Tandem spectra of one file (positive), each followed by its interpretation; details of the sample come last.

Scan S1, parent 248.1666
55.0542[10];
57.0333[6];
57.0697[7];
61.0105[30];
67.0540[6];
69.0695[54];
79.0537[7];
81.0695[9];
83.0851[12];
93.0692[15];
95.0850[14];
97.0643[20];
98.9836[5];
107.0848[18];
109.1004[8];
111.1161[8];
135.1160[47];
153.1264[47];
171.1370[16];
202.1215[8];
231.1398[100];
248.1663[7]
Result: Ion formula C12H26NO2S+; adduct and structure open. (p = 0.98). RT 5.1 min.
Annotated peaks: m/z 55.0542 C4H7+ | m/z 57.0333 C3H5O+ | m/z 57.0697 C4H9+ | m/z 61.0105 C2H5S+ | m/z 67.0540 C5H7+ | m/z 69.0695 C5H9+ | m/z 79.0537 C6H7+ | m/z 81.0695 C6H9+ | m/z 83.0851 C6H11+ | m/z 93.0692 C7H9+ | m/z 95.0850 C7H11+ | m/z 97.0643 C6H9O+ | m/z 107.0848 C8H11+ | m/z 109.1004 C8H13+ | m/z 111.1161 C8H15+ | m/z 135.1160 C10H15+ | m/z 153.1264 C10H17O+ | m/z 171.1370 C10H19O2+ | m/z 231.1398 C12H23O2S+ | m/z 248.1663 C12H26NO2S+ (precursor)

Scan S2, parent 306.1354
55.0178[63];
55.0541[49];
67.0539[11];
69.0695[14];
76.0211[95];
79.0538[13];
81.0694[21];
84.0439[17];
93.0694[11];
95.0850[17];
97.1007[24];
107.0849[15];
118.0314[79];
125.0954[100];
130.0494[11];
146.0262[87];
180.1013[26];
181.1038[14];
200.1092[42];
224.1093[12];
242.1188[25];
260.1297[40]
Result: C13H24NO5S+; most likely C13H23NO5S as [M+H]+. No structure assigned. Likely class: Carboxylic acids and derivatives. (p = 0.96). RT 5.1 min.
Annotated peaks: m/z 55.0178 C3H3O+ | m/z 55.0541 C4H7+ | m/z 67.0539 C5H7+ | m/z 69.0695 C5H9+ | m/z 76.0211 C2H6NS+ | m/z 79.0538 C6H7+ | m/z 81.0694 C6H9+ | m/z 84.0439 C4H6NO+ | m/z 93.0694 C7H9+ | m/z 95.0850 C7H11+ | m/z 97.1007 C7H13+ | m/z 107.0849 C8H11+ | m/z 118.0314 C4H8NOS+ | m/z 125.0954 C8H13O+ | m/z 130.0494 C5H8NO3+ | m/z 146.0262 C5H8NO2S+ | m/z 180.1013 C10H14NO2+ | m/z 181.1038 C11H17S+ | m/z 200.1092 C10H18NOS+ | m/z 224.1093 C12H18NOS+ | m/z 242.1188 C12H20NO2S+ | m/z 260.1297 C12H22NO3S+

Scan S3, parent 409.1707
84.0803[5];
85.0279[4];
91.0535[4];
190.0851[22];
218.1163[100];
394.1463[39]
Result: Unassigned. RT 5.1 min.

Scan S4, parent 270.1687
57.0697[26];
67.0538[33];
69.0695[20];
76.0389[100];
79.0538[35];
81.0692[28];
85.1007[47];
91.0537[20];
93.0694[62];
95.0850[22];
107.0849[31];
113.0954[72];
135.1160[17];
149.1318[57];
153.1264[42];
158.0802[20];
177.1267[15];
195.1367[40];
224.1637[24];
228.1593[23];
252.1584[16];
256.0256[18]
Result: No annotation. RT 5.1 min.

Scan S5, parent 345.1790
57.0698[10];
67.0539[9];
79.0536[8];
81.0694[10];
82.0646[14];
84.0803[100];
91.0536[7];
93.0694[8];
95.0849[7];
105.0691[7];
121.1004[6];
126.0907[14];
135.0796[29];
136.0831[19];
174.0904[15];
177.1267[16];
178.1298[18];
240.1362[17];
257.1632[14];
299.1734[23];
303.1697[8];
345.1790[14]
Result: Best ion formula, uncertain: C19H25N2O4+. (p = 0.54). RT 5.1 min.
Annotated peaks: m/z 57.0698 C4H9+ | m/z 67.0539 C5H7+ | m/z 79.0536 C6H7+ | m/z 81.0694 C6H9+ | m/z 82.0646 C5H8N+ | m/z 84.0803 C5H10N+ | m/z 91.0536 C7H7+ | m/z 93.0694 C7H9+ | m/z 95.0849 C7H11+ | m/z 105.0691 C8H9+ | m/z 121.1004 C9H13+ | m/z 126.0907 C7H12NO+ | m/z 135.0796 C9H11O+ | m/z 174.0904 C11H12NO+ | m/z 177.1267 C12H17O+ | m/z 240.1362 C16H18NO+ | m/z 257.1632 C16H21N2O+ | m/z 299.1734 C18H23N2O2+ | m/z 303.1697 C17H23N2O3+ | m/z 345.1790 C19H25N2O4+ (precursor)

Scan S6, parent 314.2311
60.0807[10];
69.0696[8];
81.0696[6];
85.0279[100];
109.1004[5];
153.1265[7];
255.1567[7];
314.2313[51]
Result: CAR 10:1, C17H31NO4, [M+H]+; acylcarnitine by its class-specific fragments. RT 5.1 min.
Annotated peaks: m/z 60.0807 C3H10N+ | m/z 69.0696 C5H9+ | m/z 81.0696 C6H9+ | m/z 85.0279 C4H5O2+ | m/z 109.1004 C8H13+ | m/z 153.1265 C10H17O+ | m/z 255.1567 C14H23O4+ | m/z 314.2313 C17H32NO4+ (precursor)

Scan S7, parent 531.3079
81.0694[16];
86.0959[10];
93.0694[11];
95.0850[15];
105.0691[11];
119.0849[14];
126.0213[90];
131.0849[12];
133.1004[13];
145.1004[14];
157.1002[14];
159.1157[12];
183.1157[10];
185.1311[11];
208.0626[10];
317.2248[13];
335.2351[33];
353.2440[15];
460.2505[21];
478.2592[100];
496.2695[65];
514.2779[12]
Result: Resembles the [M+NH4]+ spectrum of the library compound (CC(CCC(=O)O)C1CCC2C3C(O)CC4CC(NCCS(=O)(=O)O)CCC4(C)C3CC(O)C12C, m/z 533.3255); the precursor differs by -H2. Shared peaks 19, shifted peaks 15. Ion C26H47N2O7S+, neutral C26H43NO7S. Likely change: two fewer hydrogens (one more ring or double bond). The link is tentative. RT 5.1 min.
Annotated peaks: m/z 81.0694 C6H9+ | m/z 93.0694 C7H9+ | m/z 95.0850 C7H11+ | m/z 105.0691 C8H9+ | m/z 119.0849 C9H11+ | m/z 126.0213 C2H8NO3S+ | m/z 131.0849 C10H11+ | m/z 133.1004 C10H13+ | m/z 145.1004 C11H13+ | m/z 157.1002 C12H13+ | m/z 159.1157 C12H15+ | m/z 183.1157 C14H15+ | m/z 185.1311 C14H17+ | m/z 460.2505 C26H38NO4S+ | m/z 478.2592 C26H40NO5S+ | m/z 496.2695 C26H42NO6S+

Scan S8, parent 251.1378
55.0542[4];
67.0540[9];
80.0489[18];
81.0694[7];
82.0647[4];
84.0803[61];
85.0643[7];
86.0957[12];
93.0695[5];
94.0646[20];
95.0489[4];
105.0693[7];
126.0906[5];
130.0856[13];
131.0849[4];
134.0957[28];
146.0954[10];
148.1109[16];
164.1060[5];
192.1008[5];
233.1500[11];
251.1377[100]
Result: Best ion formula, uncertain: C13H19N2O3+. (p = 0.78). RT 5.1 min.
Annotated peaks: m/z 55.0542 C4H7+ | m/z 67.0540 C5H7+ | m/z 80.0489 C5H6N+ | m/z 81.0694 C6H9+ | m/z 82.0647 C5H8N+ | m/z 84.0803 C5H10N+ | m/z 85.0643 C5H9O+ | m/z 86.0957 C5H12N+ | m/z 93.0695 C7H9+ | m/z 94.0646 C6H8N+ | m/z 95.0489 C6H7O+ | m/z 105.0693 C8H9+ | m/z 126.0906 C7H12NO+ | m/z 130.0856 C6H12NO2+ | m/z 131.0849 C10H11+ | m/z 134.0957 C9H12N+ | m/z 146.0954 C10H12N+ | m/z 148.1109 C10H14N+ | m/z 164.1060 C10H14NO+ | m/z 192.1008 C11H14NO2+ | m/z 251.1377 C13H19N2O3+ (precursor)

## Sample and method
Organism or sample type: Mus musculus
Acquired on: Q Exactive
Material: feces
Strain: C57BL/6J
Method: Q Exactive
Study: Hyperglycemic Gut Antibiotic Resilience
MassIVE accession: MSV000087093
